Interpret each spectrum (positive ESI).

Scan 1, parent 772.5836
strong (>30%): 184.073 [C5H15NO4P+] 198.089 [C6H17NO4P+]
medium (5-30%): 86.097 [C5H12N+] 100.113 [C6H14N+] 631.566 [C41H75O4+]
weak (<5%): 81.070 [C6H9+] 125.000 [C2H6O4P+] 772.582 [C43H83NO8P+ precursor]
Interpretation: Ion formula C43H83NO8P+; adduct and structure open. Class: Glycerophospholipids. (p = 1.00). Observed at 16.2 min.

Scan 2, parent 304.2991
strong (>30%): 304.300 [C21H38N+ precursor]
medium (5-30%): 58.066 [C3H8N+] 91.055 [C7H7+] 212.237 [C14H30N+ (loss of C7H8)]
weak (<5%): 133.895 201.853
Interpretation: [M]+ of C21H38N: Benzododecinium, CCCCCCCCCCCC[N+](C)(C)Cc1ccccc1, or an isomer much like it. Class: Benzene and substituted derivatives. (p = 0.96). Observed at 16.2 min.
Structure candidates for C21H38N [M]+, most likely first: Benzododecinium, CCCCCCCCCCCC[N+](C)(C)Cc1ccccc1, p=0.96; something else, p=0.04

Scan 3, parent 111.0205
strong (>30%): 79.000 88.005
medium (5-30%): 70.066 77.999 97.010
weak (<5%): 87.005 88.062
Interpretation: Not annotated. Observed at 16.2 min.

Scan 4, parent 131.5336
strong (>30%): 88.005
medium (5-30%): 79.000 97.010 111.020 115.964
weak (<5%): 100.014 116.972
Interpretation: Unknown. Observed at 16.2 min.

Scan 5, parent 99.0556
strong (>30%): 56.050 [C3H6N+ (loss of HNCO)] 99.056 [C4H7N2O+ precursor]
medium (5-30%): 57.045 [C2H5N2+ (loss of C2H2O)] 58.029 [C2H4NO+ (loss of C2H3N)] 58.066 72.045 [C3H6NO+ (loss of HCN)] 81.045 [C4H5N2+ (loss of H2O)] 82.066
weak (<5%): 54.034 [C3H4N+ (loss of CH3NO)] 67.884 71.061 [C3H7N2+ (loss of CO)] 82.029 [C4H4NO+ (loss of NH3)]
Interpretation: Ion formula C4H7N2O+; adduct and structure open. (p = 1.00). Observed at 16.3 min.

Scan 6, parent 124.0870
strong (>30%): 124.087 [C6H10N3+ precursor]
medium (5-30%): 56.050 [C3H6N+ (loss of C3H4N2)] 80.050 [C5H6N+ (loss of CH4N2)] 81.045 [C4H5N2+ (loss of C2H5N)] 83.061 [C4H7N2+ (loss of C2H3N)] 97.077 [C5H9N2+ (loss of HCN)] 107.061 [C6H7N2+ (loss of NH3)]
weak (<5%): 54.035 [C3H4N+ (loss of C3H6N2)] 59.039 70.066 [C4H8N+ (loss of C2H2N2)]
Interpretation: Ion formula C6H10N3+; adduct and structure open. (p = 1.00). Observed at 16.3 min.

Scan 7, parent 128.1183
strong (>30%): 111.092 [C6H11N2+ (loss of NH3)]
medium (5-30%): 58.066 [C3H8N+ (loss of C3H6N2)] 70.066 [C4H8N+ (loss of C2H6N2)] 85.077 [C4H9N2+ (loss of C2H5N)] 86.061 100.087 [C4H10N3+ (loss of C2H4)] 128.118 [C6H14N3+ precursor]
weak (<5%): 84.056
Interpretation: Ion formula C6H14N3+; adduct and structure open. (p = 1.00). Observed at 16.3 min.
Structure candidates for C6H13N3 [M+H]+, most likely first: (2-methyl-1,4,5,6-tetrahydropyrimidin-6-yl)methanamine, CC1=NCCC(CN)N1, p=0.12; 3-(3-aminopropylamino)propanenitrile, N#CCCNCCCN, p=0.06; something else, p=0.82

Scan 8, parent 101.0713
strong (>30%): 59.061 [C2H7N2+ (loss of C2H2O)] 60.045 [C2H6NO+ (loss of C2H3N)]
medium (5-30%): 56.050 [C3H6N+ (loss of CH3NO)] 83.061 [C4H7N2+ (loss of H2O)] 101.071 [C4H9N2O+ precursor]
weak (<5%): 58.029 58.066 84.081
Interpretation: Ion formula C4H9N2O+; adduct and structure open. (p = 0.95). Observed at 16.4 min.

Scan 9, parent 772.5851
strong (>30%): 184.073 [C5H15NO4P+] 198.089 [C6H17NO4P+]
medium (5-30%): 86.097 [C5H12N+] 631.564 772.582 [C43H83NO8P+ precursor]
weak (<5%): 95.086 100.113 [C6H14N+]
Interpretation: Ion formula C43H83NO8P+; adduct and structure open. Class: Glycerophospholipids. (p = 1.00). Observed at 16.4 min.

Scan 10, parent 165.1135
strong (>30%): 124.087 [C6H10N3+ (loss of C2H3N)] 165.113 [C8H13N4+ precursor]
medium (5-30%): 56.050 [C3H6N+] 68.038 83.061 [C4H7N2+ (loss of C4H6N2)] 97.076 [C5H9N2+ (loss of C3H4N2)] 109.101 111.080 113.018 116.972 122.023 122.071 [C6H8N3+ (loss of C2H5N)] 123.067 [C5H7N4+ (loss of C3H6)] 123.080 [C6H9N3+•] 124.051 125.095 138.103 [C7H12N3+ (loss of HCN)] 148.087 [C8H10N3+ (loss of NH3)]
Interpretation: Ion formula C8H13N4+; adduct and structure open. (p = 1.00). Observed at 16.4 min.

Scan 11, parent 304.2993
strong (>30%): 304.300 [C21H38N+ precursor]
medium (5-30%): 58.066 [C3H8N+] 91.055 [C7H7+] 212.237 [C14H30N+ (loss of C7H8)]
weak (<5%): 73.079 112.098 247.971
Interpretation: [M]+ of C21H38N: Benzododecinium, CCCCCCCCCCCC[N+](C)(C)Cc1ccccc1, or an isomer much like it. (p = 0.96). Observed at 16.4 min.
Structure candidates for C21H38N [M]+, most likely first: Benzododecinium, CCCCCCCCCCCC[N+](C)(C)Cc1ccccc1, p=0.96; something else, p=0.04

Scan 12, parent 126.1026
strong (>30%): 59.061 [C2H7N2+ (loss of C4H5N)] 68.050 [C4H6N+ (loss of C2H6N2)] 126.103 [C6H12N3+ precursor]
medium (5-30%): 70.066 [C4H8N+ (loss of C2H4N2)] 83.061 [C4H7N2+ (loss of C2H5N)] 85.077 [C4H9N2+ (loss of C2H3N)] 86.084 109.076 [C6H9N2+ (loss of NH3)]
weak (<5%): 56.050 [C3H6N+ (loss of C3H6N2)] 58.066 [C3H8N+ (loss of C3H4N2)] 81.045 [C4H5N2+ (loss of C2H7N)] 82.066 [C5H8N+ (loss of CH4N2)] 83.086 84.056 [C3H6N3+ (loss of C3H6)] 84.081 [C5H10N+ (loss of CH2N2)] 96.081 99.092 [C5H11N2+ (loss of HCN)] 114.084
Interpretation: Ion formula C6H12N3+; adduct and structure open. (p = 1.00). Observed at 16.4 min.

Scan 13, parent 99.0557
strong (>30%): 56.050 [C3H6N+ (loss of HNCO)] 99.056 [C4H7N2O+ precursor]
medium (5-30%): 57.045 [C2H5N2+ (loss of C2H2O)] 58.030 [C2H4NO+ (loss of C2H3N)] 58.066 72.045 [C3H6NO+ (loss of HCN)] 81.045 [C4H5N2+ (loss of H2O)] 82.066
weak (<5%): 54.035 [C3H4N+ (loss of CH3NO)] 58.049 67.030 70.066 71.061 [C3H7N2+ (loss of CO)] 72.082 82.029 [C4H4NO+ (loss of NH3)]
Interpretation: C4H7N2O+; most likely C4H6N2O as [M+H]+. No structure assigned. (p = 0.91). Observed at 16.4 min.

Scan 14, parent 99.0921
strong (>30%): 56.050 [C3H6N+ (loss of C2H5N)] 58.029 72.045 82.066 [C5H8N+ (loss of NH3)] 99.092 [C5H11N2+ precursor]
medium (5-30%): 54.035 [C3H4N+ (loss of C2H7N)] 57.045 [C2H5N2+ (loss of C3H6)] 58.066 [C3H8N+ (loss of C2H3N)] 71.061 [C3H7N2+ (loss of C2H4)] 81.045 82.029
weak (<5%): 63.016 72.081 95.052
Interpretation: Ion formula C5H11N2+; adduct and structure open. (p = 0.99). Observed at 16.4 min.

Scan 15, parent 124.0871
strong (>30%): 124.087 [C6H10N3+ precursor]
medium (5-30%): 56.050 [C3H6N+ (loss of C3H4N2)] 81.045 [C4H5N2+ (loss of C2H5N)] 83.061 [C4H7N2+ (loss of C2H3N)] 97.076 [C5H9N2+ (loss of HCN)] 107.061 [C6H7N2+ (loss of NH3)]
weak (<5%): 68.050 [C4H6N+ (loss of C2H4N2)] 70.931 73.916 80.050 [C5H6N+ (loss of CH4N2)] 92.972 104.007 120.995
Interpretation: Ion formula C6H10N3+; adduct and structure open. (p = 1.00). Observed at 16.5 min.

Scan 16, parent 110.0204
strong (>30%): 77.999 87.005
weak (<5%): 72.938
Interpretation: Not annotated. Observed at 16.5 min.

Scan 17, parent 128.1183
strong (>30%): 111.092 [C6H11N2+ (loss of NH3)]
medium (5-30%): 58.066 [C3H8N+ (loss of C3H6N2)] 70.066 [C4H8N+ (loss of C2H6N2)] 84.056 [C3H6N3+ (loss of C3H8)] 85.077 [C4H9N2+ (loss of C2H5N)] 86.061 100.087 [C4H10N3+ (loss of C2H4)] 128.118 [C6H14N3+ precursor]
Interpretation: Ion formula C6H14N3+; adduct and structure open. (p = 1.00). Observed at 16.5 min.
Structure candidates for C6H13N3 [M+H]+, most likely first: (2-methyl-1,4,5,6-tetrahydropyrimidin-6-yl)methanamine, CC1=NCCC(CN)N1, p=0.12; 3-(3-aminopropylamino)propanenitrile, N#CCCNCCCN, p=0.06; something else, p=0.82

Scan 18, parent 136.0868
strong (>30%): 136.087 [C7H10N3+ precursor]
medium (5-30%): 68.050 [C4H6N+ (loss of C3H4N2)] 95.061 [C5H7N2+ (loss of C2H3N)] 96.069 96.920 109.077 [C6H9N2+ (loss of HCN)]
weak (<5%): 57.029 61.900 67.014 86.941 92.115
Interpretation: Ion formula C7H10N3+; adduct and structure open. (p = 0.99). Observed at 16.5 min.

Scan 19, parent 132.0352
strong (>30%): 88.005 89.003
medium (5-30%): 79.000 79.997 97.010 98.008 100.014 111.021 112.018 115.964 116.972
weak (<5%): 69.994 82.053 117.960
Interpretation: Unknown. Observed at 16.6 min.

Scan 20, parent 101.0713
strong (>30%): 59.061 [C2H7N2+ (loss of C2H2O)] 60.045 [C2H6NO+ (loss of C2H3N)]
medium (5-30%): 56.050 [C3H6N+ (loss of CH3NO)] 83.061 [C4H7N2+ (loss of H2O)] 101.071 [C4H9N2O+ precursor]
Interpretation: Ion formula C4H9N2O+; adduct and structure open. (p = 0.95). Observed at 16.6 min.

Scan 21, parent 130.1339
strong (>30%): 72.081 [C4H10N+ (loss of C2H6N2)]
medium (5-30%): 59.061 [C2H7N2+ (loss of C4H9N)] 72.045 74.095 76.002 77.999 82.053 85.007 85.077 [C4H9N2+ (loss of C2H7N)] 87.004 88.040 108.023 110.020 113.071 113.107 [C6H13N2+ (loss of NH3)] 126.972 128.128 130.134
Interpretation: C6H16N3+; most likely C6H15N3 as [M+H]+. No structure assigned. Class: Organonitrogen compounds. (p = 0.96). Observed at 16.6 min.
Structure candidates for C6H15N3 [M+H]+, most likely first: N'-(4-aminobutyl)ethanimidamide, CC(N)=NCCCCN (in silico), p=0.08; N=CCNCCCCN (in silico), p=0.04; something else, p=0.88

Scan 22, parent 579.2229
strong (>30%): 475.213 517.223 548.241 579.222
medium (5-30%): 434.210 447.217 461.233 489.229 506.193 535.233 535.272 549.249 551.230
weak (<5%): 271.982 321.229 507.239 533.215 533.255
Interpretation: Unknown. Observed at 16.6 min.

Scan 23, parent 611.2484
strong (>30%): 475.213 [C29H31O6+] 548.242 [C32H36O8+•] 579.260
medium (5-30%): 503.243 [C31H35O6+] 521.254 [C31H37O7+ (loss of C2H2O4)] 538.259 539.266 [C31H39O8+ (loss of C2O3)] 549.250 [C32H37O8+ (loss of CH2O3)] 565.244 [C32H37O9+ (loss of CH2O2)] 567.259 [C32H39O9+ (loss of CO2)] 611.248 [C33H39O11+ precursor]
weak (<5%): 447.216 451.213 489.228 [C30H33O6+] 523.272 [C31H39O7+ (loss of C2O4)] 533.220 564.236
Interpretation: Formula only (level 4): C33H38O11, [M+H]+. Observed at 16.6 min.

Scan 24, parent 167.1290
strong (>30%): 109.076 [C6H9N2+ (loss of C2H6N2)] 150.103 [C8H12N3+ (loss of NH3)] 167.129 [C8H15N4+ precursor]
medium (5-30%): 59.061 [C2H7N2+] 83.061 [C4H7N2+ (loss of C4H8N2)] 84.938 84.960 85.077 [C4H9N2+ (loss of C4H6N2)] 97.077 [C5H9N2+ (loss of C3H6N2)] 98.072 [C4H8N3+ (loss of C4H7N)] 111.092 [C6H11N2+ (loss of C2H4N2)] 122.072 [C6H8N3+ (loss of C2H7N)] 124.087 [C6H10N3+ (loss of C2H5N)] 125.082 [C5H9N4+ (loss of C3H6)] 125.964 125.972 126.103 [C6H12N3+ (loss of C2H3N)] 143.967
Interpretation: Ion formula C8H15N4+; adduct and structure open. (p = 1.00). Observed at 16.6 min.

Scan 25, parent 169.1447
strong (>30%): 85.077 [C4H9N2+ (loss of C4H8N2)] 111.092 [C6H11N2+ (loss of C2H6N2)] 169.145 [C8H17N4+ precursor]
medium (5-30%): 59.061 [C2H7N2+] 70.066 [C4H8N+ (loss of C4H9N3)] 84.081 [C5H10N+ (loss of C3H7N3)] 98.072 [C4H8N3+ (loss of C4H9N)] 109.076 [C6H9N2+ (loss of C2H8N2)] 110.072 [C5H8N3+ (loss of C3H9N)] 111.056 114.103 [C5H12N3+ (loss of C3H5N)] 126.103 [C6H12N3+ (loss of C2H5N)] 127.111 128.082 128.107 128.119 [C6H14N3+ (loss of C2H3N)] 151.098 152.118 [C8H14N3+ (loss of NH3)]
Interpretation: Ion formula C8H17N4+; adduct and structure open. (p = 0.99). Observed at 16.6 min.

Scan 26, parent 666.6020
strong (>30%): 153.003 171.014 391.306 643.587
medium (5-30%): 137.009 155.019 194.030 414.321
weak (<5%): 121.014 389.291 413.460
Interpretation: No annotation. Observed at 16.6 min.

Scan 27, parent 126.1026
strong (>30%): 59.061 [C2H7N2+ (loss of C4H5N)] 68.050 [C4H6N+ (loss of C2H6N2)] 126.103 [C6H12N3+ precursor]
medium (5-30%): 70.066 [C4H8N+ (loss of C2H4N2)] 85.077 [C4H9N2+ (loss of C2H3N)] 109.076 [C6H9N2+ (loss of NH3)]
weak (<5%): 56.050 [C3H6N+ (loss of C3H6N2)] 58.066 [C3H8N+ (loss of C3H4N2)] 81.045 [C4H5N2+ (loss of C2H7N)] 82.066 [C5H8N+ (loss of CH4N2)] 83.061 [C4H7N2+ (loss of C2H5N)] 83.086 84.056 [C3H6N3+ (loss of C3H6)] 84.081 [C5H10N+ (loss of CH2N2)] 86.084 96.081 99.056 111.079
Interpretation: Ion formula C6H12N3+; adduct and structure open. (p = 1.00). Observed at 16.6 min.

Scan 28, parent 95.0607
strong (>30%): 68.050 [C4H6N+ (loss of HCN)] 95.061 [C5H7N2+ precursor]
medium (5-30%): 54.035 [C3H4N+ (loss of C2H3N)] 67.055 72.028 76.054 78.034 [C5H4N+ (loss of NH3)] 93.047
Interpretation: Ion formula C5H7N2+; adduct and structure open. (p = 1.00). Observed at 16.6 min.

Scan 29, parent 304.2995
strong (>30%): 304.300 [C21H38N+ precursor]
medium (5-30%): 58.066 [C3H8N+] 91.055 [C7H7+] 212.237 [C14H30N+ (loss of C7H8)]
weak (<5%): 64.972 82.003 99.902 134.988 136.933 142.141 169.985 195.083 195.234 208.883
Interpretation: [M]+ of C21H38N: Benzododecinium, CCCCCCCCCCCC[N+](C)(C)Cc1ccccc1, or an isomer much like it. (p = 0.94). Observed at 16.6 min.
Structure candidates for C21H38N [M]+, most likely first: Benzododecinium, CCCCCCCCCCCC[N+](C)(C)Cc1ccccc1, p=0.94; something else, p=0.06

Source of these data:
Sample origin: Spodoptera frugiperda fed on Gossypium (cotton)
Mass spectrometer: Q Exactive
Preparation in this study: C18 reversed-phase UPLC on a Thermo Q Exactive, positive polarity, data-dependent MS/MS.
Material: larval faeces
Method: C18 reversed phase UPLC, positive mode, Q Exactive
Title: Massive Cotton pos gutcontent faeces
